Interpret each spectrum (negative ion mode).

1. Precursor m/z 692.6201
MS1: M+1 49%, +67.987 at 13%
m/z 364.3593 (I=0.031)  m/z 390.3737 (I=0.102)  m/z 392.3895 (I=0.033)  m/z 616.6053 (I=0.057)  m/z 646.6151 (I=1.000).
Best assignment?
Ion formula C43H82NO5-; adduct and structure open. RT = 13.4 min Collision energy 25.
Peak formulas, by exact mass: 390.3737 C26H48NO-; 646.6151 C42H80NO3-

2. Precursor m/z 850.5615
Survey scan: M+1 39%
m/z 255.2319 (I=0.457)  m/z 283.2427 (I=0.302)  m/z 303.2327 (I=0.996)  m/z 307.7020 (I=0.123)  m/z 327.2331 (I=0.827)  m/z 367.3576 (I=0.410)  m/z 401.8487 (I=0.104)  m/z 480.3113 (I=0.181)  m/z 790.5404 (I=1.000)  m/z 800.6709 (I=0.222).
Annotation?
PC 16:0_22:6, C46H80NO8P, [M+HCOO]-; phosphatidylcholine by its class-specific fragments. RT = 13.4 min Collision energy 25.
Peak formulas, by exact mass: 255.2319 C16H31O2-; 283.2427 C21H31-; 303.2327 C20H31O2-; 327.2331 C22H31O2-; 367.3576 C24H47O2-; 480.3113 C30H42NO4-; 790.5404 C45H77NO8P-

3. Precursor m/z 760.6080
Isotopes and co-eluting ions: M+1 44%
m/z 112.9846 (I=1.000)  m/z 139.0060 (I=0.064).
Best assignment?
Lipid Cer 42:2;O2 (C42H81NO3, [M+CF3COO]-); chains and positions are not fixed. This ion alone may not settle the call. RT = 13.4 min Collision energy 25.
Peak formulas, by exact mass: 112.9846 C2F3O2-

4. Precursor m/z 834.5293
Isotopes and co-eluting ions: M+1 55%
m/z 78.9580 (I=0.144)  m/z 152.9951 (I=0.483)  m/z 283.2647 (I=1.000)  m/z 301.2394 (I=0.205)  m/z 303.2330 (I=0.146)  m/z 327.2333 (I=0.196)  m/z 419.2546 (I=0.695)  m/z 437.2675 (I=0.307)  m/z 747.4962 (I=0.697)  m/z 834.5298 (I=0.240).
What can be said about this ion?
Level 3: PS 18:0_22:6 | C46H78NO10P | [M-H]-. RT = 13.5 min Collision energy 25.
Peak formulas, by exact mass: 152.9951 C3H6O5P-; 283.2647 C18H35O2-; 303.2330 C20H31O2-; 327.2333 C22H31O2-; 437.2675 C21H42O7P-; 747.4962 C43H72O8P-; 834.5298 C46H77NO10P- (precursor)

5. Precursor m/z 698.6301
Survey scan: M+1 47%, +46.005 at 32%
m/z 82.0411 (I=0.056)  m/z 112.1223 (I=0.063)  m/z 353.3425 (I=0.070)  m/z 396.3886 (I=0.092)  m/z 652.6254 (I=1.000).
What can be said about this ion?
Ion formula C42H84NO6-; adduct and structure open. Likely class: Sphingolipids. RT = 13.4 min Collision energy 25.
Peak formulas, by exact mass: 353.3425 C23H45O2-; 652.6254 C41H82NO4-

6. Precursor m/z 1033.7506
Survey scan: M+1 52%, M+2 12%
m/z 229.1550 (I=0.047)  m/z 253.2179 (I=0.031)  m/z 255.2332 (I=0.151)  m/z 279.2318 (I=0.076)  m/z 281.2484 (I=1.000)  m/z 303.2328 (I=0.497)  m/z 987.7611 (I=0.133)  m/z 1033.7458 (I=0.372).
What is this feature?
Unknown. RT = 13.5 min Collision energy 25.

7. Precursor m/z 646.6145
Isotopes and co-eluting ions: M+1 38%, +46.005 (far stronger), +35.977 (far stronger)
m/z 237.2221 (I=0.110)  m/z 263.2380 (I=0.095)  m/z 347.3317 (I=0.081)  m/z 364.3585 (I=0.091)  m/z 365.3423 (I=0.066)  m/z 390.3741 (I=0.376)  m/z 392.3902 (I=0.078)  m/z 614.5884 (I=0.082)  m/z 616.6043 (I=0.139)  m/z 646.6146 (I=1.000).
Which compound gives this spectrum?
Ion formula C42H80NO3-; adduct and structure open. Likely class: Sphingolipids. RT = 13.4 min Collision energy 25.
Peak formulas, by exact mass: 237.2221 C16H29O-; 263.2380 C18H31O-; 347.3317 C24H43O-; 364.3585 C24H46NO-; 365.3423 C24H45O2-; 390.3741 C26H48NO-; 392.3902 C26H50NO-; 614.5884 C41H76NO2-; 616.6043 C41H78NO2-; 646.6146 C42H80NO3- (precursor)

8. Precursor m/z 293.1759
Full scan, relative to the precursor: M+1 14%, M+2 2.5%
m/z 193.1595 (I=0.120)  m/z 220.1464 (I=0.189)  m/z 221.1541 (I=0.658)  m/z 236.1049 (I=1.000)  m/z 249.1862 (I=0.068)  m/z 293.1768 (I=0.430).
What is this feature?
Ion formula C17H25O4-; adduct and structure open. RT = 13.5 min Collision energy 25.
Peak formulas, by exact mass: 193.1595 C13H21O-; 220.1464 C14H20O2-•; 221.1541 C14H21O2-; 236.1049 C13H16O4-•; 249.1862 C16H25O2-; 293.1768 C17H25O4- (precursor)

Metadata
Source: Mus musculus
Mass spectrometer: Thermo Q Exactive Plus Orbitrap
Treatment: 24 h fasting then N-acetylcysteine
Time: 3 h NAC
Material: liver
Method: negative mode, reversed phase C18
Genotype: wild type
Sample: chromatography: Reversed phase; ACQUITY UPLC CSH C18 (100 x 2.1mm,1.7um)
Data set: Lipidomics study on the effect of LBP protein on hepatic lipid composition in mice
